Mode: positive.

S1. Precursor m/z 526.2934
81.0703 = 26 | 93.0704 = 22 | 95.0861 = 22 | 119.0856 = 29 | 120.9662 = 24 | 131.0862 = 30 | 164.0089 = 26 | 354.2770 = 20 | 361.2739 = 33 | 385.2746 = 1000 "C25H37O3+"
386.2786 = 225 | 387.2796 = 33 | 481.2339 = 42 | 524.2753 = 150 | 526.2925 = 267 "precursor"
Assignment: LPE 22:6, C27H44NO7P, [M+H]+; lysophosphatidylethanolamine by its class-specific fragments. Retention time: 8.1 min.

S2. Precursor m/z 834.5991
124.9990 = 86 | 184.0736 = 1000 "C5H15NO4P+" | 185.0743 = 60 | 327.0149 = 24 | 524.3870 = 23 | 651.5345 = 138 | 652.5391 = 35 | 653.5448 = 29 | 656.6672 = 24 | 744.9843 = 24
834.5993 = 293 "precursor"
Assignment: [M+H]+ of PC 40:6, C48H84NO8P (rule-based lipid annotation). Sum composition; the individual chains are not resolved. Retention time: 8.1 min.

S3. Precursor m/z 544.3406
86.0967 = 28 "C5H12N+" | 104.1072 = 211 "C5H14NO+" | 125.0016 = 55 | 166.0641 = 33 "C5H13NO3P+" | 184.0743 = 665 "C5H15NO4P+" | 185.0768 = 38 | 258.1104 = 15 | 296.2395 = 24 | 361.2771 = 31 | 362.2789 = 17
483.2474 = 27 | 526.3369 = 44 | 542.3279 = 40 | 544.3402 = 1000 "precursor"
Assignment: lysophosphatidylcholine; LPC 20:4; C28H50NO7P; [M+H]+. Double-bond position and branching are not determined. Retention time: 8.3 min.

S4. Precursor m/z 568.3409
86.0972 = 27 | 88.0399 = 17 | 104.1071 = 250 "C5H14NO+" | 105.1128 = 17 | 106.0517 = 21 | 125.0001 = 79 "C2H6O4P+" | 184.0741 = 800 "C5H15NO4P+" | 185.0803 = 32 | 311.2343 = 20 | 313.2726 = 24
385.2687 = 33 | 507.2538 = 40 | 550.3276 = 26 | 566.3278 = 71 | 568.3403 = 1000 "precursor"
Assignment: Lipid: LPC 22:6 (C30H50NO7P, [M+H]+). Retention time: 8.3 min.

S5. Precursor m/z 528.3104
81.0692 = 25 | 105.0698 = 23 | 119.0852 = 30 | 131.0875 = 22 | 135.1165 = 23 | 145.1014 = 23 | 216.0623 = 26 | 385.2766 = 42 | 386.2772 = 29 | 387.2902 = 1000 "C25H39O3+"
388.2940 = 258 | 389.2949 = 32 | 526.2920 = 107 | 528.3089 = 281 "precursor"
Assignment: Fragments are those of a lysophosphatidylethanolamine. Mass fits LPE 22:5, C27H46NO7P, as [M+H]+. Retention time: 8.3 min.

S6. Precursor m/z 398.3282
81.0695 = 9 | 83.0861 = 10 | 85.0290 = 297 "C4H5O2+" | 85.0990 = 8 | 86.0345 = 16 | 97.0973 = 9 | 111.0804 = 10 | 121.1031 = 20 | 135.1119 = 8 | 144.1023 = 29 "C7H14NO2+"
237.2150 = 10 | 255.1607 = 10 | 269.1715 = 12 | 305.1117 = 6 | 339.2186 = 6 | 339.2546 = 49 "C20H35O4+ (loss of C3H9N)" | 398.3283 = 1000 "precursor"
Assignment: Lipid: CAR 16:1 (C23H43NO4, [M+H]+). Retention time: 8.3 min.

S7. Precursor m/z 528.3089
79.0523 = 22 | 81.0709 = 37 | 95.0856 = 42 "C7H11+" | 105.0703 = 25 | 121.1025 = 27 | 131.0880 = 24 | 133.1016 = 25 | 385.2713 = 65 "C18H42O6P+" | 386.2802 = 24 | 387.2897 = 1000 "C25H39O3+"
388.2928 = 225 | 389.2953 = 31 | 526.2951 = 58 | 528.3091 = 265 "precursor"
Assignment: Level 3: LPE 22:5 | C27H46NO7P | [M+H]+. The chain is known only by its carbons and double bonds. Retention time: 8.3 min.

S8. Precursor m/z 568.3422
88.0325 = 51 | 104.1075 = 179 "C5H14NO+" | 117.0624 = 35 | 125.0009 = 154 "C2H6O4P+" | 131.0857 = 39 "C10H11+" | 145.0164 = 38 | 161.9661 = 36 | 163.1074 = 36 | 166.0632 = 76 "C5H13NO3P+" | 168.0390 = 36
176.1121 = 43 | 184.0733 = 692 "C5H15NO4P+" | 186.0758 = 36 | 203.1124 = 38 | 207.9975 = 38 | 210.1216 = 38 | 321.9267 = 43 | 367.2761 = 38 | 385.2801 = 149 | 387.2871 = 73
403.7692 = 38 | 415.8805 = 38 | 437.6805 = 52 | 477.7734 = 61 | 490.4441 = 51 | 492.2466 = 40 | 493.8956 = 50 | 495.2185 = 59 | 497.7934 = 61 | 507.2474 = 125
546.1258 = 39 | 550.3325 = 69 "C30H49NO6P+ (loss of H2O)" | 552.2601 = 43 | 566.2593 = 52 | 566.3124 = 130 | 568.3405 = 1000 "precursor"
Assignment: LPC 22:6, C30H50NO7P, [M+H]+; lysophosphatidylcholine by its class-specific fragments. Double-bond position and branching are not determined. Retention time: 8.3 min.

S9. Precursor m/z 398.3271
85.0285 = 329 "C4H5O2+" | 85.1051 = 9 | 95.0854 = 18 "C7H11+" | 109.0996 = 11 | 113.1341 = 10 | 125.0978 = 13 | 127.1155 = 7 | 137.1345 = 19 | 144.1034 = 48 | 149.1348 = 8
157.0067 = 11 | 157.0507 = 10 | 163.1444 = 11 | 193.0937 = 12 | 208.0210 = 7 | 219.2089 = 13 | 238.2381 = 9 | 240.0288 = 8 | 257.7133 = 9 | 268.0654 = 9
269.1784 = 11 | 271.8851 = 9 | 297.2194 = 10 | 307.7003 = 9 | 315.9889 = 8 | 316.9912 = 9 | 325.0713 = 9 | 336.9682 = 9 | 337.2126 = 9 | 339.2552 = 49 "C20H35O4+ (loss of C3H9N)"
340.2505 = 14 "C19H34NO4+ (loss of C4H10)" | 365.0659 = 11 | 369.6602 = 9 | 379.3151 = 26 | 380.3041 = 14 | 398.3270 = 1000 "precursor"
Assignment: CAR 16:1, C23H43NO4, [M+H]+; acylcarnitine by its class-specific fragments. The chain is known only by its carbons and double bonds. Retention time: 8.3 min.

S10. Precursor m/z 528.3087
79.0565 = 34 | 81.0693 = 24 | 91.0554 = 23 | 105.0700 = 39 | 131.0847 = 38 | 133.1025 = 28 | 134.1048 = 24 | 136.0611 = 30 | 143.0886 = 24 | 147.1188 = 30
161.1295 = 20 | 163.1507 = 21 | 184.0727 = 38 | 216.0642 = 57 "C5H15NO6P+" | 316.8616 = 20 | 385.2771 = 87 | 386.2736 = 43 | 387.2464 = 55 | 387.2908 = 1000 "C25H39O3+" | 388.2914 = 207
389.2999 = 58 | 496.3438 = 25 | 525.3058 = 24 | 526.2937 = 237 | 528.3082 = 339 "precursor"
Assignment: Level 3: LPE 22:5 | C27H46NO7P | [M+H]+. Double-bond position and branching are not determined. Retention time: 8.3 min.

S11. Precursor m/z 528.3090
95.0869 = 15 | 119.0850 = 14 | 121.0980 = 15 | 131.0869 = 23 "C10H11+" | 133.0991 = 15 | 136.0621 = 14 | 155.0091 = 13 | 157.1082 = 15 | 159.1202 = 16 | 161.0989 = 21
171.1160 = 14 | 184.0721 = 15 | 193.1646 = 12 | 198.0561 = 24 "C12H8NO2+" | 216.0667 = 14 | 255.2171 = 12 | 297.8439 = 12 | 308.0934 = 16 | 313.2502 = 24 | 314.1465 = 12
317.1508 = 12 | 356.2970 = 34 "C24H38NO+" | 385.2763 = 113 "C25H37O3+" | 386.2832 = 26 "C21H41NO3P+" | 387.2889 = 405 | 388.2989 = 71 "C21H43NO3P+" | 389.2974 = 12 | 455.1972 = 11 | 464.5699 = 11 | 465.2401 = 12
467.2268 = 12 | 485.2776 = 12 | 510.2965 = 133 | 511.2988 = 37 | 526.2905 = 110 | 528.3081 = 1000 "precursor"
Assignment: lysophosphatidylethanolamine; LPE 22:5; C27H46NO7P; [M+H]+. Double-bond position and branching are not determined. Retention time: 8.4 min.

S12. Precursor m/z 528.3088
81.0714 = 38 | 95.0868 = 37 "C7H11+" | 119.0882 = 16 | 124.1676 = 16 | 131.0848 = 28 | 135.1196 = 15 | 136.0640 = 26 | 142.0277 = 20 "C2H9NO4P+" | 149.1286 = 16 | 173.0064 = 20
173.0204 = 16 | 198.0543 = 18 | 201.1619 = 19 | 216.0629 = 57 "C5H15NO6P+" | 283.0470 = 21 | 285.9840 = 16 | 287.7138 = 16 | 313.2541 = 30 "C22H33O+" | 331.1281 = 17 | 348.1247 = 15
356.2859 = 64 | 357.3010 = 23 "C21H41O4+" | 385.2778 = 68 | 386.2791 = 37 | 387.2910 = 420 "C25H39O3+" | 388.2955 = 94 | 411.0165 = 27 | 435.2393 = 15 | 449.1839 = 17 | 450.2024 = 16
492.2359 = 18 | 510.3032 = 128 | 511.3045 = 45 | 512.3077 = 23 | 526.2966 = 46 | 528.3092 = 1000 "precursor"
Assignment: Fragments are those of a lysophosphatidylethanolamine. Mass fits LPE 22:5, C27H46NO7P, as [M+H]+. Retention time: 8.4 min.

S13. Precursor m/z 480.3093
339.2894 = 1000 "C21H39O3+" | 340.2933 = 208 | 341.2976 = 28 | 480.3093 = 115 "precursor"
Assignment: Fragments are those of a lysophosphatidylethanolamine. Mass fits LPE 18:1, C23H46NO7P, as [M+H]+. The chain is known only by its carbons and double bonds. Retention time: 8.5 min.

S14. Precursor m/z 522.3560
86.0976 = 21 | 124.9999 = 55 "C2H6O4P+" | 184.0742 = 1000 "C5H15NO4P+" | 185.0783 = 51 | 522.3571 = 565 "precursor"
Assignment: Ion formula C26H53NO7P+; adduct and structure open. Likely class: Glycerophospholipids. (p = 1.00). Retention time: 8.6 min.

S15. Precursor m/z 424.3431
85.0292 = 202 "C4H5O2+" | 93.0732 = 9 | 95.0844 = 11 | 97.1013 = 14 "C7H13+" | 109.1012 = 22 "C8H13+" | 111.1123 = 7 | 123.1205 = 12 | 126.0989 = 8 | 133.1017 = 14 "C10H13+" | 144.0983 = 12
147.1187 = 8 | 149.1305 = 9 | 161.1310 = 10 | 166.9978 = 6 | 177.1638 = 7 | 178.1742 = 7 | 179.1768 = 14 | 184.0714 = 9 | 213.1183 = 6 | 219.2122 = 9 "C16H27+"
241.1478 = 6 | 245.2278 = 6 | 255.1576 = 7 | 266.0469 = 6 | 267.0734 = 8 | 283.1925 = 11 | 286.2025 = 7 | 288.2522 = 10 | 299.8300 = 8 | 306.8950 = 7
309.1819 = 6 | 311.2567 = 7 | 344.6628 = 12 | 365.2663 = 11 | 378.0887 = 13 | 424.3422 = 1000 "precursor"
Assignment: Ion formula C25H46NO4+; adduct and structure open. Likely class: Fatty Acyls. (p = 0.99). Retention time: 8.6 min.

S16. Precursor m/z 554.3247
93.0693 = 54 "C7H9+" | 107.0872 = 45 | 117.0694 = 36 | 119.0843 = 39 | 121.1023 = 90 "C9H13+" | 122.1072 = 24 | 129.0689 = 30 | 141.1665 = 31 | 143.0858 = 25 | 146.1045 = 25
147.1187 = 29 | 157.1023 = 36 | 159.1208 = 36 | 161.1397 = 43 | 171.1163 = 34 | 197.1284 = 26 | 198.1594 = 25 | 216.0607 = 53 | 227.0289 = 32 | 259.7617 = 25
322.9748 = 25 | 382.3144 = 28 | 385.2715 = 27 | 386.2625 = 25 | 411.3553 = 29 | 413.3054 = 1000 "C27H41O3+" | 414.3062 = 324 | 415.3252 = 27 | 475.2103 = 52 | 492.7811 = 25
499.2784 = 28 | 518.2623 = 54 | 528.1335 = 26 | 542.1709 = 26 | 551.8416 = 37 | 554.3220 = 309 "precursor"
Assignment: Level 3: LPE 24:6 | C29H48NO7P | [M+H]+. The chain is known only by its carbons and double bonds. Retention time: 8.6 min.

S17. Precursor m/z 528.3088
93.0685 = 70 | 134.1029 = 92 | 135.1142 = 70 | 137.0547 = 127 | 155.9818 = 76 | 184.0806 = 127 | 201.0061 = 73 | 266.1609 = 73 | 271.9097 = 73 | 298.7831 = 73
309.1035 = 87 | 330.8553 = 76 | 341.2862 = 76 "C24H37O+" | 353.8980 = 89 | 356.2991 = 222 | 357.1433 = 92 | 372.2396 = 76 | 385.2733 = 184 "C18H42O6P+" | 386.2756 = 79 | 387.2908 = 458 "C25H39O3+"
388.2762 = 87 | 388.3015 = 70 | 389.3074 = 154 "C25H41O3+" | 407.0100 = 81 | 411.0229 = 190 | 412.0118 = 95 | 430.2606 = 79 | 459.1737 = 87 | 468.7250 = 79 | 481.2397 = 89
497.2570 = 73 | 513.1033 = 95 | 518.2697 = 73 | 521.2819 = 79 | 526.3059 = 225 | 528.3115 = 1000
Assignment: [M+H]+ of LPE 22:5, C27H46NO7P (rule-based lipid annotation). The chain is known only by its carbons and double bonds. Retention time: 8.6 min.

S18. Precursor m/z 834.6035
125.0007 = 26 | 184.0740 = 1000 "C5H15NO4P+" | 185.0758 = 47 | 651.5380 = 50 "C43H71O4+" | 834.6048 = 391 "precursor"
Assignment: Lipid: PC 40:6 (C48H84NO8P, [M+H]+). Retention time: 8.6 min.

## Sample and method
Organism: Mus musculus
Mass spectrometer: Bruker impact HD (Q-TOF)
Study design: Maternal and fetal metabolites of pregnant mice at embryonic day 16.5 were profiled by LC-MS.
This injection: time: embryonic day 16.5
Dataset: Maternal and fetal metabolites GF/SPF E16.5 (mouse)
Keywords: Fetomaternal, Germ-Free, Pregnancy, Microbiome
